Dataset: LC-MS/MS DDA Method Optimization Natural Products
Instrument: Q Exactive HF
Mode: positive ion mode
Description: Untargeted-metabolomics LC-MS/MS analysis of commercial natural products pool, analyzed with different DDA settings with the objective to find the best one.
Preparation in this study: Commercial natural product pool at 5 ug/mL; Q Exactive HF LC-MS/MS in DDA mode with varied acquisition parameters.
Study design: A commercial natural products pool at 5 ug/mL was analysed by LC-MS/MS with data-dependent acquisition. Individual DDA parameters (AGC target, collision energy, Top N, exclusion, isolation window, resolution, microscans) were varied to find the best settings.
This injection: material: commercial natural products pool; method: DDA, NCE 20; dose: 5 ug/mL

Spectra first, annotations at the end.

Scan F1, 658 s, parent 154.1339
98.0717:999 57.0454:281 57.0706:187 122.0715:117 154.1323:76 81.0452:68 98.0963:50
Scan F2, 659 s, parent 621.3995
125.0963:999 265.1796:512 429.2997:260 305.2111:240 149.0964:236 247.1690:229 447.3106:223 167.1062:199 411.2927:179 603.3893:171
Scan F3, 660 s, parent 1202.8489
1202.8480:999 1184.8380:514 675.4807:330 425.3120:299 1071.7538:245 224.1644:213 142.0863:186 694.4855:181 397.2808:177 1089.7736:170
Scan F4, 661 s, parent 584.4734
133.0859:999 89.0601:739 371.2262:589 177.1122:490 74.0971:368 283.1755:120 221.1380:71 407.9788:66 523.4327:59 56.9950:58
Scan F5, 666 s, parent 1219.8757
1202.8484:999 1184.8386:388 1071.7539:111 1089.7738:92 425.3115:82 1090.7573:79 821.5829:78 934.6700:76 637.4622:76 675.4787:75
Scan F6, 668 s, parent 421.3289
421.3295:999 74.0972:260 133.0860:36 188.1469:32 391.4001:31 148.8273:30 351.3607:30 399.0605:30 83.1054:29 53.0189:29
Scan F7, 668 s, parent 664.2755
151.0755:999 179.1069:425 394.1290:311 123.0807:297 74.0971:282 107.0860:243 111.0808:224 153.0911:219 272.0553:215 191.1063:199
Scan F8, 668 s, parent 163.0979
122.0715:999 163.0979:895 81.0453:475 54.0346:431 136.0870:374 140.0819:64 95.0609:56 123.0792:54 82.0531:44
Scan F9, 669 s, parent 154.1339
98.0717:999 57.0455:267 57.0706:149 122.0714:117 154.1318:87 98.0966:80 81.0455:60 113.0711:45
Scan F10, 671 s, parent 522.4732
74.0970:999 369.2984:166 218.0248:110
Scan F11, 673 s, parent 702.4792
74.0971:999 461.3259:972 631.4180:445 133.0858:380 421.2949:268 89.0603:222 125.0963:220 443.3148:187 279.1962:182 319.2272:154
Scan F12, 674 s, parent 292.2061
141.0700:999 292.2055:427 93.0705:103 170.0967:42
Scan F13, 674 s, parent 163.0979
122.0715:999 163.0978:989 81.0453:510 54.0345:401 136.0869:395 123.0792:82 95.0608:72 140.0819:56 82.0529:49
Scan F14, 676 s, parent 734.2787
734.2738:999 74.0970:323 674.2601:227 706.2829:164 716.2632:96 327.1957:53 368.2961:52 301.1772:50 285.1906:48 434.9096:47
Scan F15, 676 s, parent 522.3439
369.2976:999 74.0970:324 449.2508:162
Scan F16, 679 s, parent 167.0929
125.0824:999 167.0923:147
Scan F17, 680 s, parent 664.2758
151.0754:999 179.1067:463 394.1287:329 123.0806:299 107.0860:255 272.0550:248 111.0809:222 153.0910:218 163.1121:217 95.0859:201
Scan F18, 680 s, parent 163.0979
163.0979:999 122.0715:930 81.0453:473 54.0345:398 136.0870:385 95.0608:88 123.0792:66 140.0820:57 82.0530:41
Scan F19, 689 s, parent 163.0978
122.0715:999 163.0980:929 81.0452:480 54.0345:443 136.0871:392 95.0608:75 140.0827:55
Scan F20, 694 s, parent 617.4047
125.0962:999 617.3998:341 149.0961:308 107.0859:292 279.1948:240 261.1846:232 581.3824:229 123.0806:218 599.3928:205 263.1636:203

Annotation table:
F1 (154.1339): Ion C8H16N3+, likely [M+H]+ of C8H15N3; structure open.
Fragment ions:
  57.0454 C2H5N2+
  57.0706 C4H9+
  81.0452 C4H5N2+
  98.0717 C4H8N3+
  98.0963 C6H12N+
  154.1323 C8H16N3+ precursor
F2 (621.3995): Ion formula C35H57O9+; adduct and structure open.
Fragment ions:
  125.0963 C8H13O+
  149.0964 C10H13O+
  167.1062 C10H15O2+
  247.1690 C16H23O2+
  265.1796 C16H25O3+
  305.2111 C19H29O3+
  429.2997 C27H41O4+
  447.3106 C27H43O5+
  603.3893 C35H55O8+
F3 (1202.8489): Ion formula C62H112N11O12+; adduct and structure open.
Fragment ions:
  142.0863 C7H12NO2+
  224.1644 C13H22NO2+
  1071.7538 C56H99N10O10+
  1184.8380 C62H110N11O11+
  1202.8480 C62H112N11O12+ precursor
F4 (584.4734): Ion formula C30H66NO9+; adduct and structure open. Likely class: Organooxygen compounds.
Fragment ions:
  89.0601 C4H9O2+
  133.0859 C6H13O3+
  177.1122 C8H17O4+
  221.1380 C10H21O5+
  283.1755 C12H27O7+
F5 (1219.8757): Ion C62H115N12O12+, likely [M+NH4]+ of C62H111N11O12; structure open.
Fragment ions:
  934.6700 C48H88N9O9+
  1071.7539 C56H99N10O10+
  1089.7738 C55H101N12O10+
  1090.7573 C55H100N11O11+
  1184.8386 C62H110N11O11+
  1202.8484 C62H112N11O12+
Chance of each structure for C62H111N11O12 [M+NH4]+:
  CC=CCC(C)C(O)C1C(=O)NC(CC)C(=O)N(C)CC(=O)N(C)C(CC(C)C)C(=O)NC(C(C)C)C(=O)N(C)C(CC(C)C)C(=O)NC(C)C(=O)N(C)CC(=O)N(C)C(CC(C)C)C(=O)N(C)C(CC(C)C)C(=O)N(C)C(C(C)C)C(=O)N1C 6%
  CC=CCC(C)C(O)C1C(=O)NC(CC)C(=O)NCC(=O)N(C)C(C(C)CCC)C(=O)NC(C(C)C)C(=O)N(C)C(CC(C)C)C(=O)NC(C)C(=O)NC(C)C(=O)N(C)C(CC(C)C)C(=O)N(C)C(CC(C)C)C(=O)N(C)C(C(C)C)C(=O)N1C 4%
  CC=CCC(C)C(O)C1C(=O)NC(CC)C(=O)N(C)CC(=O)N(C)C(C(C)C)C(=O)NC(CC(C)C)C(=O)N(C)C(CC(C)C)C(=O)NC(C)C(=O)NC(C)C(=O)N(C)C(CC(C)C)C(=O)N(C)C(CC(C)C)C(=O)N(C)C(C(C)C)C(=O)N1C 3%
  Isocyclosporin A, CC=CCC(C)C1OC(=O)C(C(C)C)N(C)C(=O)C(CC(C)C)N(C)C(=O)C(CC(C)C)N(C)C(=O)C(C)NC(=O)C(C)NC(=O)C(CC(C)C)N(C)C(=O)C(C(C)C)NC(=O)C(CC(C)C)N(C)C(=O)CN(C)C(=O)C(CC)NC(=O)C1NC 3%
  something else 84%
F6 (421.3289): Not annotated.
F7 (664.2755): Ion formula C36H42NO11+; adduct and structure open.
Fragment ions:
  74.0971 C4H12N+
  107.0860 C8H11+
  111.0808 C7H11O+
  123.0807 C8H11O+
  151.0755 C9H11O2+
  153.0911 C9H13O2+
  179.1069 C11H15O2+
  191.1063 C12H15O2+
  272.0553 C14H10NO5+
  394.1290 C22H20NO6+
F8 (163.0979): Ion formula C8H11N4+; adduct and structure open.
Fragment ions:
  54.0346 C3H4N+
  81.0453 C4H5N2+
  95.0609 C5H7N2+
  122.0715 C6H8N3+
  136.0870 C7H10N3+
  163.0979 C8H11N4+ precursor
F9 (154.1339): Ion C8H16N3+, likely [M+H]+ of C8H15N3; structure open.
Fragment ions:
  57.0455 C2H5N2+
  57.0706 C4H9+
  81.0455 C4H5N2+
  98.0717 C4H8N3+
  98.0966 C6H12N+
F10 (522.4732): Not annotated.
F11 (702.4792): Ion formula C37H68NO11+; adduct and structure open.
Fragment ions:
  125.0963 C8H13O+
  279.1962 C17H27O3+
  319.2272 C20H31O3+
  421.2949 C25H41O5+
F12 (292.2061): Ion formula C21H26N+; adduct and structure open. Likely class: Naphthalenes.
Fragment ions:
  93.0705 C7H9+
  141.0700 C11H9+
  170.0967 C12H12N+
  292.2055 C21H26N+ precursor
F13 (163.0979): Ion formula C8H11N4+; adduct and structure open.
Fragment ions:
  54.0345 C3H4N+
  81.0453 C4H5N2+
  95.0608 C5H7N2+
  122.0715 C6H8N3+
  136.0869 C7H10N3+
  163.0978 C8H11N4+ precursor
F14 (734.2787): No annotation.
F15 (522.3439): Not annotated.
F16 (167.0929): Ion C7H11N4O+, likely [M+H]+ of C7H10N4O; structure open.
Fragment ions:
  125.0824 C5H9N4+
  167.0923 C7H11N4O+ precursor
Chance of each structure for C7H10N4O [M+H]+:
  CC(=O)Nc1nc(C)nc(C)n1 (in silico) 6%
  CC(=O)Nc1nnc(C)c(C)n1 (in silico) 5%
  N-[6-(methylamino)pyrimidin-4-yl]acetamide, CNc1cc(NC(C)=O)ncn1 4%
  something else 85%
F17 (664.2758): Ion formula C36H42NO11+; adduct and structure open.
Fragment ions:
  95.0859 C7H11+
  107.0860 C8H11+
  111.0809 C7H11O+
  123.0806 C8H11O+
  151.0754 C9H11O2+
  153.0910 C9H13O2+
  163.1121 C11H15O+
  179.1067 C11H15O2+
  272.0550 C14H10NO5+
  394.1287 C22H20NO6+
F18 (163.0979): Ion formula C8H11N4+; adduct and structure open.
Fragment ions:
  54.0345 C3H4N+
  81.0453 C4H5N2+
  95.0608 C5H7N2+
  122.0715 C6H8N3+
  136.0870 C7H10N3+
  163.0979 C8H11N4+ precursor
F19 (163.0978): Ion formula C8H11N4+; adduct and structure open.
Fragment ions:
  54.0345 C3H4N+
  81.0452 C4H5N2+
  95.0608 C5H7N2+
  122.0715 C6H8N3+
  136.0871 C7H10N3+
  163.0980 C8H11N4+ precursor
F20 (617.4047): Ion formula C36H57O8+; adduct and structure open.
Fragment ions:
  107.0859 C8H11+
  123.0806 C8H11O+
  125.0962 C8H13O+
  149.0961 C10H13O+
  261.1846 C17H25O2+
  263.1636 C16H23O3+
  279.1948 C17H27O3+
  581.3824 C36H53O6+
  617.3998 C36H57O8+ precursor
